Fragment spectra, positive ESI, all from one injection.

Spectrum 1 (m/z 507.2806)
281.1129 / 127 [C13H17N2O5+], 277.1180 / 113 [C14H17N2O4+], 243.1338 / 230 [C11H19N2O4+], 242.1502 / 75 [C11H20N3O3+], 233.1651 / 162 [C14H21N2O+], 227.1757 / 96 [C12H23N2O2+], 219.1495 / 221 [C13H19N2O+], 199.1806 / 187 [C11H23N2O+], 197.1287 / 86 [C10H17N2O2+], 185.1650 / 131 [C10H21N2O+], 120.0809 / 821 [C8H10N+], 86.0965 / 1000 [C5H12N+], 72.0811 / 300 [C4H10N+], 70.0655 / 169 [C4H8N+]
Annotation?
Likely formula C25H38N4O7 ([M+H]+, ion C25H39N4O7+). Elutes at 2.2 min.

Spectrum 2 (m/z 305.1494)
287.1389 / 432 [C16H19N2O3+ (H2O lost)], 287.0818 / 233, 259.0866 / 766, 164.0708 / 692 [C9H10NO2+ (C7H11NO2 lost)], 152.0709 / 312 [C8H10NO2+ (C8H11NO2 lost)], 150.0552 / 771 [C8H8NO2+ (C8H13NO2 lost)], 138.0915 / 726 [C8H12NO+ (C8H9NO3 lost)], 136.0759 / 1000 [C8H10NO+ (C8H11NO3 lost)], 122.0601 / 743 [C7H8NO+ (C9H13NO3 lost)], 120.0808 / 217 [C8H10N+ (C8H11NO4 lost)], 116.0707 / 408 [C5H10NO2+ (C11H11NO2 lost)], 86.0966 / 680 [C5H12N+], 72.0811 / 230 [C4H10N+], 70.0655 / 623 [C4H8N+]
What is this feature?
Composition C16H21N2O4+; not identified further. Elutes at 2.2 min.

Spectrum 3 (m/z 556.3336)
255.1076 / 256 [C9H19O8+], 249.1851 / 128 [C16H25O2+], 195.1381 / 130 [C12H19O2+], 163.0603 / 691 [C6H11O5+], 145.0497 / 471 [C6H9O4+], 127.0391 / 313 [C6H7O3+], 97.0285 / 225 [C5H5O2+], 93.0547 / 1000 [C3H9O3+], 91.0391 / 457 [C3H7O3+], 86.0966 / 159, 85.0286 / 432 [C4H5O2+], 75.0444 / 260 [C3H7O2+], 61.0289 / 160 [C2H5O2+], 57.0340 / 215 [C3H5O+]
Identity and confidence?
Likely formula C25H46O12 ([M+NH4]+, ion C25H50NO12+). Elutes at 2.4 min.

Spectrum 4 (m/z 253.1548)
253.1549 / 1000 [C13H21N2O3+ precursor], 235.1314 / 49, 217.1222 / 23, 208.1529 / 50, 207.1495 / 872 [C12H19N2O+ (CH2O2 lost)], 178.1227 / 19, 165.1025 / 113 [C9H13N2O+ (C4H8O2 lost)], 151.0867 / 361 [C8H11N2O+ (C5H10O2 lost)], 139.0867 / 227 [C7H11N2O+ (C6H10O2 lost)], 133.1011 / 18, 122.0602 / 37 [C7H8NO+ (C6H13NO2 lost)], 86.0965 / 20, 69.0702 / 43 [C5H9+ (C8H12N2O3 lost)]
Which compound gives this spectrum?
Likely formula C13H20N2O3 ([M+H]+, ion C13H21N2O3+). Elutes at 2.4 min.

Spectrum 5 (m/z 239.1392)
239.1385 / 619 [C12H19N2O3+ precursor], 208.0609 / 22, 194.1371 / 39, 193.1339 / 1000 [C11H17N2O+ (CH2O2 lost)], 139.0867 / 81 [C7H11N2O+ (C5H8O2 lost)], 133.0768 / 29, 122.0602 / 25, 108.0809 / 29, 89.0608 / 26, 55.0556 / 23
What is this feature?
Composition C12H19N2O3+; not identified further. Elutes at 2.3 min.

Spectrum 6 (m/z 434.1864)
285.1237 / 110, 255.1076 / 191 [C9H19O8+ (C6H13NO5 lost)], 163.0603 / 852 [C6H11O5+], 145.0498 / 633 [C6H9O4+], 127.0392 / 377 [C6H7O3+], 97.0285 / 292 [C5H5O2+], 93.0548 / 1000 [C3H9O3+], 91.0391 / 663 [C3H7O3+], 86.0966 / 142, 85.0286 / 573 [C4H5O2+], 75.0444 / 232 [C3H7O2+], 70.0655 / 122, 61.0289 / 208 [C2H5O2+], 57.0340 / 172 [C3H5O+]
What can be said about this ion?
Likely formula C15H28O13 ([M+NH4]+, ion C15H32NO13+). Elutes at 2.6 min.
Candidates for C15H28O13 [M+NH4]+, with the chance of each: OCC(O)COC1OC(COC2OC(CO)C(O)C(O)C2O)C(O)C(O)C1O, p=0.09; OCC1OC(OCC(O)COC2OC(CO)C(O)C(O)C2O)C(O)C(O)C1O, p=0.05; 2-(D-glucopyranosyloxy)-3-hydroxypropyl D-galactopyranoside, OCC(COC1OC(CO)C(O)C(O)C1O)OC1OC(CO)C(O)C(O)C1O, p=0.04; none of these, p=0.82

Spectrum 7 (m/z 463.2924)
279.1703 / 161 [C15H23N2O3+ (C9H16N2O2 lost)], 261.1599 / 135 [C15H21N2O2+], 233.1655 / 214 [C14H21N2O+], 203.1392 / 78 [C9H19N2O3+], 199.1805 / 56 [C11H23N2O+], 185.1287 / 218 [C9H17N2O2+], 166.0865 / 73 [C9H12NO2+], 157.1338 / 238 [C8H17N2O+], 132.1021 / 67 [C6H14NO2+], 120.0809 / 576 [C8H10N+], 116.0706 / 36, 86.0966 / 1000 [C5H12N+], 72.0811 / 89 [C4H10N+], 70.0655 / 122 [C4H8N+]
Which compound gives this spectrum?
Likely formula C24H38N4O5 ([M+H]+, ion C24H39N4O5+). Elutes at 2.5 min.

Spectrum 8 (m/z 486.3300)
356.2186 / 25, 245.1861 / 182 [C12H25N2O3+], 243.1341 / 193 [C11H19N2O4+], 225.1237 / 42 [C11H17N2O3+], 215.1394 / 342 [C10H19N2O3+], 199.1806 / 47 [C11H23N2O+], 197.1286 / 94 [C10H17N2O2+], 132.1020 / 39, 129.0659 / 50 [C5H9N2O2+], 120.0809 / 26, 102.0550 / 32, 86.0966 / 1000 [C5H12N+], 84.0446 / 26, 69.0703 / 30
Identity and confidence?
Composition C23H44N5O6+; not identified further. Elutes at 2.3 min.

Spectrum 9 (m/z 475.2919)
360.2289 / 110 [C20H30N3O3+ (C5H9NO2 lost)], 267.1491 / 110 [C17H19N2O+], 262.1631 / 78, 261.1598 / 1000 [C15H21N2O2+], 234.1685 / 54, 233.1651 / 791 [C14H21N2O+], 229.1550 / 335 [C11H21N2O3+], 219.1495 / 87 [C13H19N2O+], 215.1394 / 485 [C10H19N2O3+], 120.0809 / 966 [C8H10N+], 116.0707 / 494 [C5H10NO2+], 86.0966 / 875 [C5H12N+], 72.0811 / 391 [C4H10N+], 70.0655 / 564 [C4H8N+]
Which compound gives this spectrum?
Likely formula C25H38N4O5 ([M+H]+, ion C25H39N4O5+). Elutes at 2.3 min.

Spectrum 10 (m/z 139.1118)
139.1119 / 1000 [C9H15O+ precursor], 121.1013 / 542 [C9H13+ (H2O lost)], 111.1168 / 63 [C8H15+ (CO lost)], 97.1013 / 111 [C7H13+ (C2H2O lost)], 97.0649 / 223 [C6H9O+ (C3H6 lost)], 95.0856 / 536 [C7H11+ (C2H4O lost)], 93.0700 / 551 [C7H9+ (C2H6O lost)], 83.0493 / 134 [C5H7O+ (C4H8 lost)], 81.0701 / 490 [C6H9+ (C3H6O lost)], 79.0545 / 208 [C6H7+ (C3H8O lost)], 69.0702 / 662 [C5H9+ (C4H6O lost)], 67.0546 / 185 [C5H7+ (C4H8O lost)], 56.9653 / 440, 55.0548 / 220 [C4H7+ (C5H8O lost)]
Annotation?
Composition C9H15O+; not identified further. Elutes at 2.4 min.

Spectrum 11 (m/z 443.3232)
312.2275 / 58 [C16H30N3O3+ (C6H13NO2 lost)], 245.1860 / 147 [C12H25N2O3+ (C10H18N2O2 lost)], 231.1705 / 273 [C11H23N2O3+], 213.1599 / 388 [C11H21N2O2+], 199.1443 / 189 [C10H19N2O2+], 185.1650 / 472 [C10H21N2O+], 171.1494 / 202 [C9H19N2O+], 136.0758 / 47 [C8H10NO+], 132.1021 / 39, 120.0808 / 99 [C8H10N+], 87.0998 / 28, 86.0965 / 1000 [C5H12N+], 72.0811 / 780 [C4H10N+], 70.0655 / 55 [C4H8N+]
Identity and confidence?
Likely formula C22H42N4O5 ([M+H]+, ion C22H43N4O5+). Elutes at 2.3 min.

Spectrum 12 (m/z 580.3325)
273.1848 / 261 [C18H25O2+], 255.1075 / 214 [C9H19O8+], 163.0603 / 723 [C6H11O5+], 145.0497 / 460 [C6H9O4+], 127.0391 / 319 [C6H7O3+], 121.1012 / 174 [C9H13+], 97.0285 / 228 [C5H5O2+], 93.0547 / 1000 [C3H9O3+], 91.0391 / 490 [C3H7O3+], 85.0286 / 449 [C4H5O2+], 75.0444 / 260 [C3H7O2+], 70.0655 / 195, 61.0289 / 155 [C2H5O2+], 57.0340 / 204 [C3H5O+]
Best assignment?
Likely formula C27H46O12 ([M+NH4]+, ion C27H50NO12+). Elutes at 2.6 min.

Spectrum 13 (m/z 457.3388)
326.2438 / 61 [C17H32N3O3+ (C6H13NO2 lost)], 245.1861 / 99 [C12H25N2O3+], 231.1705 / 236 [C11H23N2O3+], 227.1757 / 370 [C12H23N2O2+], 213.1601 / 123 [C11H21N2O2+], 199.1807 / 399 [C11H23N2O+], 185.1651 / 167 [C10H21N2O+], 183.1492 / 45 [C10H19N2O+], 132.1020 / 35, 116.0707 / 32, 87.0997 / 38, 86.0966 / 1000 [C5H12N+], 72.0811 / 479 [C4H10N+], 70.0655 / 132 [C4H8N+]
Which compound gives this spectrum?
Likely formula C23H44N4O5 ([M+H]+, ion C23H45N4O5+). Elutes at 2.5 min.

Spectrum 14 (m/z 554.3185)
255.1077 / 264 [C9H19O8+], 163.0603 / 719 [C6H11O5+], 145.0498 / 511 [C6H9O4+], 127.0392 / 325 [C6H7O3+], 121.1013 / 227 [C9H13+], 120.0809 / 427, 97.0286 / 218 [C5H5O2+], 93.0548 / 1000 [C3H9O3+], 91.0391 / 451 [C3H7O3+], 86.0966 / 431, 85.0286 / 470 [C4H5O2+], 75.0443 / 300 [C3H7O2+], 70.0655 / 427, 57.0340 / 192 [C3H5O+]
Best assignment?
Composition C25H48NO12+; not identified further. Elutes at 2.4 min.

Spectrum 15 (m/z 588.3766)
362.2079 / 52 [C19H28N3O4+], 328.2233 / 55 [C16H30N3O4+], 261.1597 / 287 [C15H21N2O2+], 233.1651 / 266 [C14H21N2O+], 230.1584 / 62, 229.1550 / 1000 [C11H21N2O3+], 215.1393 / 41 [C10H19N2O3+], 197.1286 / 84 [C10H17N2O2+], 183.1494 / 44 [C10H19N2O+], 169.1338 / 104 [C9H17N2O+], 120.0809 / 194 [C8H10N+], 86.0966 / 331 [C5H12N+], 72.0811 / 97 [C4H10N+], 70.0655 / 660 [C4H8N+]
Which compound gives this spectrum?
Likely formula C31H49N5O6 ([M+H]+, ion C31H50N5O6+). Elutes at 2.6 min.

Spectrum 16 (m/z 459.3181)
328.2233 / 56 [C16H30N3O4+ (C6H13NO2 lost)], 245.1860 / 57 [C12H25N2O3+], 233.1499 / 251 [C10H21N2O4+], 227.1757 / 108 [C12H23N2O2+], 215.1396 / 145 [C10H19N2O3+], 199.1808 / 246 [C11H23N2O+], 187.1444 / 152 [C9H19N2O2+], 132.1020 / 66 [C6H14NO2+], 120.0810 / 54 [C8H10N+], 87.0998 / 59, 86.0966 / 1000 [C5H12N+], 74.0603 / 169 [C3H8NO+], 72.0811 / 133 [C4H10N+], 70.0655 / 195 [C4H8N+]
Annotation?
Likely formula C22H42N4O6 ([M+H]+, ion C22H43N4O6+). Elutes at 2.3 min.

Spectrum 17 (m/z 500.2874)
302.1497 / 226 [C16H20N3O3+ (C10H18N2O2 lost)], 285.1231 / 258 [C16H17N2O3+], 230.1582 / 105, 229.1549 / 155 [C11H21N2O3+], 199.1443 / 93 [C10H19N2O2+], 171.1494 / 146 [C9H19N2O+], 170.0602 / 56 [C11H8NO+], 159.0919 / 1000 [C10H11N2+], 136.0758 / 132 [C8H10NO+], 120.0809 / 63 [C8H10N+], 116.0706 / 98 [C5H10NO2+], 86.0966 / 245 [C5H12N+], 72.0811 / 311 [C4H10N+], 70.0655 / 328 [C4H8N+]
What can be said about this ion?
Likely formula C26H37N5O5 ([M+H]+, ion C26H38N5O5+). Elutes at 2.3 min.
Candidates for C26H37N5O5 [M+H]+, with the chance of each: CC(C)C(N)C(=O)NC(C(=O)NC(Cc1c[nH]c2ccccc12)C(=O)N1CCCC1C(=O)O)C(C)C (in silico), p=0.15; none of these, p=0.85

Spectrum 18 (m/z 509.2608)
261.1444 / 85 [C11H21N2O5+], 249.1234 / 323 [C13H17N2O3+], 243.1339 / 514 [C11H19N2O4+], 221.1288 / 1000 [C12H17N2O2+], 197.1286 / 241 [C10H17N2O2+], 177.1021 / 69 [C10H13N2O+], 176.1071 / 83 [C11H14NO+], 132.1020 / 178 [C6H14NO2+], 120.0808 / 340 [C8H10N+], 102.0550 / 64 [C4H8NO2+], 101.0710 / 160 [C4H9N2O+], 86.0965 / 223 [C5H12N+], 84.0445 / 96 [C4H6NO+], 74.0603 / 81 [C3H8NO+]
Identity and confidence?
Likely formula C24H36N4O8 ([M+H]+, ion C24H37N4O8+). Elutes at 2.3 min.
Candidates for C24H36N4O8 [M+H]+, with the chance of each: CC(C)CC(NC(=O)C(CCC(=O)O)NC(=O)C(Cc1ccccc1)NC(=O)C(N)C(C)O)C(=O)O (in silico), p=0.13; CCC(C)C(NC(=O)C(CCC(=O)O)NC(=O)C(Cc1ccccc1)NC(=O)C(N)C(C)O)C(=O)O (in silico), p=0.06; none of these, p=0.81

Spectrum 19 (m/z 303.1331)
303.1334 / 153 [C16H19N2O4+ precursor], 286.1269 / 40, 285.1231 / 534 [C16H17N2O3+ (H2O lost)], 259.1439 / 28, 258.1329 / 65, 257.1284 / 1000 [C15H17N2O2+ (CH2O2 lost)], 243.1128 / 152 [C14H15N2O2+ (C2H4O2 lost)], 240.1019 / 22, 229.1336 / 188 [C14H17N2O+ (C2H2O3 lost)], 229.0993 / 35, 228.0888 / 30, 215.0818 / 35, 214.1240 / 36, 212.1073 / 43 [C14H14NO+ (C2H5NO3 lost)]
Which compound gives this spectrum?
Composition C16H19N2O4+; not identified further. Elutes at 2.5 min.

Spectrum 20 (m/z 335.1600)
304.1364 / 39, 303.1333 / 471 [C16H19N2O4+ (CH4O lost)], 286.1262 / 32, 285.1230 / 395 [C16H17N2O3+ (CH6O2 lost)], 259.1437 / 48 [C15H19N2O2+ (C2H4O3 lost)], 258.1316 / 76, 257.1283 / 1000 [C15H17N2O2+ (C2H6O3 lost)], 243.1128 / 62 [C14H15N2O2+ (C3H8O3 lost)], 229.1336 / 109 [C14H17N2O+ (C3H6O4 lost)], 214.1233 / 23, 212.1071 / 23
Best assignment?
Likely formula C17H22N2O5 ([M+H]+, ion C17H23N2O5+). Elutes at 2.5 min.

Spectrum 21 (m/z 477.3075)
279.1699 / 275 [C15H23N2O3+ (C10H18N2O2 lost)], 265.1548 / 135 [C14H21N2O3+], 247.1445 / 120 [C14H19N2O2+], 229.1553 / 140 [C11H21N2O3+], 220.1336 / 308 [C13H18NO2+], 219.1501 / 151 [C13H19N2O+], 213.1598 / 286 [C11H21N2O2+], 199.1443 / 269 [C10H19N2O2+], 185.1651 / 277 [C10H21N2O+], 171.1493 / 306 [C9H19N2O+], 120.0809 / 664 [C8H10N+], 86.0966 / 862 [C5H12N+], 72.0811 / 1000 [C4H10N+], 70.0655 / 373 [C4H8N+]
Which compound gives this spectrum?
Likely formula C25H40N4O5 ([M+H]+, ion C25H41N4O5+). Elutes at 2.4 min.

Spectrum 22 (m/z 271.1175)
210.1855 / 129, 153.0548 / 77 [C8H9O3+ (C5H10O3 lost)], 151.0755 / 74 [C9H11O2+ (C4H8O4 lost)], 125.0598 / 68 [C7H9O2+ (C6H10O4 lost)], 111.0442 / 481 [C6H7O2+ (C7H12O4 lost)], 99.0441 / 98 [C5H7O2+ (C8H12O4 lost)], 95.0492 / 79 [C6H7O+ (C7H12O5 lost)], 85.0649 / 77 [C5H9O+ (C8H10O5 lost)], 85.0286 / 123 [C4H5O2+ (C9H14O4 lost)], 83.0493 / 1000 [C5H7O+ (C8H12O5 lost)], 71.0495 / 67 [C4H7O+], 69.0339 / 57 [C4H5O+], 59.0497 / 83 [C3H7O+], 55.0548 / 81 [C4H7+]
Which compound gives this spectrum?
Composition C13H19O6+; not identified further. Elutes at 2.6 min.

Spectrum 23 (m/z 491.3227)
279.1699 / 68 [C15H23N2O3+], 265.1546 / 190 [C14H21N2O3+], 261.1595 / 114 [C15H21N2O2+], 233.1650 / 176 [C14H21N2O+], 231.1706 / 91 [C11H23N2O3+], 227.1757 / 255 [C12H23N2O2+], 213.1599 / 136 [C11H21N2O2+], 199.1806 / 307 [C11H23N2O+], 185.1651 / 158 [C10H21N2O+], 166.0864 / 95 [C9H12NO2+], 120.0808 / 275 [C8H10N+], 86.0965 / 1000 [C5H12N+], 72.0811 / 524 [C4H10N+], 70.0654 / 62 [C4H8N+]
Annotation?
Likely formula C26H42N4O5 ([M+H]+, ion C26H43N4O5+). Elutes at 2.5 min.
Candidates for C26H42N4O5 [M+H]+, with the chance of each: CC(C)CC(N)C(=O)NC(CC(C)C)C(=O)NC(C(=O)NC(Cc1ccccc1)C(=O)O)C(C)C, p=0.13; CCC(C)C(NC(=O)C(N)CC(C)C)C(=O)NC(C(=O)NC(Cc1ccccc1)C(=O)O)C(C)C (in silico), p=0.03; none of these, p=0.84

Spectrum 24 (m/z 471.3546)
340.2599 / 36, 245.1861 / 262 [C12H25N2O3+], 227.1757 / 311 [C12H23N2O2+], 199.1807 / 401 [C11H23N2O+], 87.0998 / 22, 86.0966 / 1000 [C5H12N+], 70.0655 / 24
Annotation?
Likely formula C24H46N4O5 ([M+H]+, ion C24H47N4O5+). Elutes at 2.6 min.

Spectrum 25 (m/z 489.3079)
264.1422 / 35, 263.1390 / 546 [C14H19N2O3+], 261.1601 / 38, 233.1651 / 89 [C14H21N2O+], 230.1581 / 29, 229.1549 / 638 [C11H21N2O3+], 227.1758 / 97 [C12H23N2O2+], 199.1806 / 152 [C11H23N2O+], 159.0918 / 43 [C10H11N2+], 120.0809 / 230 [C8H10N+], 116.0707 / 162 [C5H10NO2+], 86.0966 / 489 [C5H12N+], 72.0812 / 57 [C4H10N+], 70.0655 / 1000 [C4H8N+]
What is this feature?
Composition C26H41N4O5+; not identified further. Class: Polypeptides. Elutes at 2.4 min.

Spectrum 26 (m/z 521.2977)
390.2025 / 53 [C20H28N3O5+ (C6H13NO2 lost)], 261.1631 / 194 [C20H21+], 243.1339 / 603 [C11H19N2O4+], 242.1501 / 49 [C11H20N3O3+], 234.1685 / 47, 233.1651 / 668 [C14H21N2O+], 215.1394 / 61 [C10H19N2O3+], 199.1806 / 49 [C11H23N2O+], 197.1286 / 235 [C10H17N2O2+], 132.1021 / 156 [C6H14NO2+], 120.0809 / 804 [C8H10N+], 86.0966 / 1000 [C5H12N+], 84.0445 / 78 [C4H6NO+], 70.0655 / 61 [C4H8N+]
Which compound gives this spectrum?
Likely formula C26H40N4O7 ([M+H]+, ion C26H41N4O7+). Elutes at 2.4 min.

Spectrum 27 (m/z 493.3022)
267.1339 / 167 [C13H19N2O4+], 233.1659 / 82 [C14H21N2O+], 227.1764 / 76 [C12H23N2O2+], 217.1181 / 104 [C9H17N2O4+], 215.1391 / 138 [C10H19N2O3+], 199.1805 / 148 [C11H23N2O+], 187.1444 / 154 [C9H19N2O2+], 166.0864 / 152 [C9H12NO2+], 120.0809 / 346 [C8H10N+], 116.0707 / 90 [C5H10NO2+], 86.0966 / 1000 [C5H12N+], 74.0604 / 189 [C3H8NO+], 72.0811 / 244 [C4H10N+], 70.0655 / 456 [C4H8N+]
What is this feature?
Likely formula C25H40N4O6 ([M+H]+, ion C25H41N4O6+). Class: Polypeptides. Elutes at 2.4 min.

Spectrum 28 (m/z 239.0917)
239.0912 / 73 [C12H15O5+ precursor], 165.1278 / 64, 157.0497 / 57 [C7H9O4+ (C5H6O lost)], 127.0391 / 59 [C6H7O3+ (C6H8O2 lost)], 113.0598 / 61 [C6H9O2+ (C6H6O3 lost)], 111.0442 / 323 [C6H7O2+ (C6H8O3 lost)], 99.0440 / 42 [C5H7O2+ (C7H8O3 lost)], 95.0492 / 159 [C6H7O+ (C6H8O4 lost)], 89.0598 / 76 [C4H9O2+ (C8H6O3 lost)], 85.0286 / 65 [C4H5O2+ (C8H10O3 lost)], 83.0494 / 1000 [C5H7O+ (C7H8O4 lost)], 69.0338 / 49 [C4H5O+ (C8H10O4 lost)], 67.0547 / 65 [C5H7+ (C7H8O5 lost)], 55.0548 / 107 [C4H7+ (C8H8O5 lost)]
What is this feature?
Composition C12H15O5+; not identified further. Elutes at 2.6 min.

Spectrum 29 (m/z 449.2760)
247.1445 / 95 [C14H19N2O2+], 227.1760 / 119 [C12H23N2O2+], 223.1079 / 89 [C11H15N2O3+], 219.1497 / 151 [C13H19N2O+], 199.1807 / 358 [C11H23N2O+], 185.1288 / 68 [C9H17N2O2+], 171.1130 / 56 [C8H15N2O2+], 166.0865 / 84 [C9H12NO2+], 157.1336 / 67 [C8H17N2O+], 120.0810 / 449 [C8H10N+], 116.0707 / 70 [C5H10NO2+], 86.0966 / 1000 [C5H12N+], 72.0811 / 317 [C4H10N+], 70.0655 / 132 [C4H8N+]
Which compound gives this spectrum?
Likely formula C23H36N4O5 ([M+H]+, ion C23H37N4O5+). Elutes at 2.4 min.

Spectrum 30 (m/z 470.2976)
355.2349 / 172 [C17H31N4O4+ (C5H9NO2 lost)], 327.2394 / 403 [C16H31N4O3+ (C6H9NO3 lost)], 243.1340 / 91 [C11H19N2O4+], 242.1503 / 978 [C11H20N3O3+], 229.1551 / 119 [C11H21N2O3+], 225.1964 / 70 [C13H25N2O+], 215.1394 / 56 [C10H19N2O3+], 185.1288 / 702 [C9H17N2O2+], 157.1339 / 618 [C8H17N2O+], 143.1182 / 207 [C7H15N2O+], 116.0708 / 494 [C5H10NO2+], 86.0966 / 1000 [C5H12N+], 72.0811 / 56 [C4H10N+], 70.0655 / 263 [C4H8N+]
Best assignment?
Likely formula C22H39N5O6 ([M+H]+, ion C22H40N5O6+). Elutes at 2.2 min.

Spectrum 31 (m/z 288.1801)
270.1699 / 77 [C14H24NO4+ (H2O lost)], 242.1752 / 341 [C13H24NO3+ (CH2O2 lost)], 225.1681 / 39, 224.1648 / 548 [C13H22NO2+ (CH2O2 + H2O lost)], 189.1123 / 52, 132.1020 / 25, 125.0963 / 97 [C8H13O+ (C6H13NO4 lost)], 118.0863 / 251 [C5H12NO2+ (C9H14O3 lost)], 107.0856 / 26, 97.1013 / 87 [C7H13+ (C7H13NO5 lost)], 86.0966 / 151, 83.0857 / 37, 72.0811 / 1000 [C4H10N+], 55.0548 / 66 [C4H7+]
Identity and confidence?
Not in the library, but it fragments like 3-hydroxynonanoyl valine (CCCCCCC(O)CC(=O)NC(C(=O)O)C(C)C) offset by +13.9793 = +O -H2. Likely C14H25NO5, observed as [M+H]+. Most simply CH2 oxidized to a carbonyl, position undetermined. The link is tentative. Elutes at 2.5 min.

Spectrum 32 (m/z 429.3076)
298.2124 / 46 [C15H28N3O3+ (C6H13NO2 lost)], 245.1860 / 132 [C12H25N2O3+ (C9H16N2O2 lost)], 227.1757 / 112 [C12H23N2O2+], 203.1393 / 78 [C9H19N2O3+], 199.1807 / 230 [C11H23N2O+], 185.1287 / 154 [C9H17N2O2+], 157.1338 / 214 [C8H17N2O+], 132.1021 / 57 [C6H14NO2+], 87.0997 / 21, 86.0966 / 1000 [C5H12N+], 72.0811 / 32, 70.0655 / 37
Best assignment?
Likely formula C21H40N4O5 ([M+H]+, ion C21H41N4O5+). Elutes at 2.3 min.

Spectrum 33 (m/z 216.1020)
216.1023 / 794 [C13H14NO2+ precursor], 202.0336 / 22, 199.0948 / 54, 198.0915 / 1000 [C13H12NO+ (H2O lost)], 193.0283 / 38, 170.0966 / 300 [C12H12N+ (CH2O2 lost)], 170.0600 / 32, 161.0472 / 46, 116.0708 / 43 [C5H10NO2+ (C8H4 lost)], 72.0812 / 40, 70.0655 / 39
What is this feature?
Likely formula C13H13NO2 ([M+H]+, ion C13H14NO2+). Elutes at 2.6 min.

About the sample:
Source given for the study: environmental samples
Mass spectrometer: Q Exactive
Preparation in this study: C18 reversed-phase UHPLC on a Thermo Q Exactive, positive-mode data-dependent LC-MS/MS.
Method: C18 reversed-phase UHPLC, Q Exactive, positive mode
Data set: EMP 500 Metabolomics
Tags: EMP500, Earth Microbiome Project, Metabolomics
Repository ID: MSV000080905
